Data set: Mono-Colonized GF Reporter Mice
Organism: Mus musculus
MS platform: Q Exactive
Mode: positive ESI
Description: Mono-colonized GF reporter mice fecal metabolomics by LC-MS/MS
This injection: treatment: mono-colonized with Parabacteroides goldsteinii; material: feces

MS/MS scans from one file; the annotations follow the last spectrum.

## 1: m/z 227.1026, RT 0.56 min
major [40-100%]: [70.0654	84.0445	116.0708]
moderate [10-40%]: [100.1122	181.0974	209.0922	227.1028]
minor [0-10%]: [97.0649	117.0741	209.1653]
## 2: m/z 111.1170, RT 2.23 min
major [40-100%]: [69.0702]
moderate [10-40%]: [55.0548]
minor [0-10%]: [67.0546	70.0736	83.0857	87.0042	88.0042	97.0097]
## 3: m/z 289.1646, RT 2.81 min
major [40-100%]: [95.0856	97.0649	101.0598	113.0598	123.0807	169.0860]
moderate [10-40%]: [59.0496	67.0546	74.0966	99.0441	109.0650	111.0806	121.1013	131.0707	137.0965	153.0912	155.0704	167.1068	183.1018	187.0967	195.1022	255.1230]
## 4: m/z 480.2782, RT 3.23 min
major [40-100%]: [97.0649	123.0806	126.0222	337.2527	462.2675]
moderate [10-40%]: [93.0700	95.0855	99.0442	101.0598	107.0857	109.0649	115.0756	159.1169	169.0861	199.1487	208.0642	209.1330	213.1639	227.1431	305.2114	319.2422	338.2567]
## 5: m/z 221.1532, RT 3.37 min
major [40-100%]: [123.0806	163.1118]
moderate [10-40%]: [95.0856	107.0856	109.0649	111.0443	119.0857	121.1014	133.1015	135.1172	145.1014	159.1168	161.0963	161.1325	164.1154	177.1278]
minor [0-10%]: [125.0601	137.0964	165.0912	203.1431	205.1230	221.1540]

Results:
1 (227.1026): Likely formula C10H14N2O4 ([M+H]+, ion C10H15N2O4+). Likely class: Carboxylic acids and derivatives.
Peak assignments: m/z 70.0654 C4H8N+; m/z 84.0445 C4H6NO+; m/z 97.0649 C6H9O+; m/z 116.0708 C5H10NO2+; m/z 181.0974 C9H13N2O2+ loss of CH2O2; m/z 209.0922 C10H13N2O3+ loss of H2O; m/z 227.1028 precursor
2 (111.1170): Ion formula C8H15+; adduct and structure open.
Peak assignments: m/z 55.0548 C4H7+ loss of C4H8; m/z 69.0702 C5H9+ loss of C3H6
3 (289.1646): Ion formula C14H25O6+; adduct and structure open.
Peak assignments: m/z 59.0496 C3H7O+; m/z 67.0546 C5H7+; m/z 95.0856 C7H11+; m/z 97.0649 C6H9O+; m/z 99.0441 C5H7O2+; m/z 101.0598 C5H9O2+; m/z 109.0650 C7H9O+; m/z 111.0806 C7H11O+; m/z 113.0598 C6H9O2+; m/z 131.0707 C6H11O3+; m/z 137.0965 C9H13O+; m/z 153.0912 C9H13O2+; m/z 155.0704 C8H11O3+; m/z 167.1068 C10H15O2+; m/z 169.0860 C9H13O3+; m/z 183.1018 C10H15O3+; m/z 187.0967 C9H15O4+; m/z 195.1022 C11H15O3+ loss of C3H10O3; m/z 255.1230 C13H19O5+ loss of CH6O
4 (480.2782): Ion formula C26H42NO5S+; adduct and structure open. Likely class: Steroids and steroid derivatives. (p = 1.00).
Peak assignments: m/z 93.0700 C7H9+; m/z 95.0855 C7H11+; m/z 97.0649 C6H9O+; m/z 99.0442 C5H7O2+; m/z 101.0598 C5H9O2+; m/z 107.0857 C8H11+; m/z 109.0649 C7H9O+; m/z 115.0756 C6H11O2+; m/z 126.0222 C2H8NO3S+; m/z 159.1169 C12H15+; m/z 169.0861 C9H13O3+; m/z 199.1487 C15H19+; m/z 208.0642 C7H14NO4S+; m/z 209.1330 C16H17+; m/z 213.1639 C16H21+; m/z 227.1431 C16H19O+; m/z 305.2114 C19H29O3+; m/z 319.2422 C24H31+; m/z 337.2527 C24H33O+; m/z 462.2675 C26H40NO4S+ loss of H2O
5 (221.1532): Ion formula C14H21O2+; adduct and structure open. (p = 1.00).
Peak assignments: m/z 95.0856 C7H11+; m/z 107.0856 C8H11+; m/z 109.0649 C7H9O+; m/z 111.0443 C6H7O2+; m/z 119.0857 C9H11+; m/z 125.0601 C7H9O2+ loss of C7H12; m/z 133.1015 C10H13+ loss of C4H8O2; m/z 135.1172 C10H15+ loss of C4H6O2; m/z 137.0964 C9H13O+ loss of C5H8O; m/z 145.1014 C11H13+ loss of C3H8O2; m/z 159.1168 C12H15+ loss of C2H6O2; m/z 161.0963 C11H13O+ loss of C3H8O; m/z 161.1325 C12H17+ loss of C2H4O2; m/z 163.1118 C11H15O+ loss of C3H6O; m/z 165.0912 C10H13O2+ loss of C4H8; m/z 177.1278 C12H17O+ loss of C2H4O; m/z 203.1431 C14H19O+ loss of H2O; m/z 205.1230 C13H17O2+ loss of CH4; m/z 221.1540 precursor
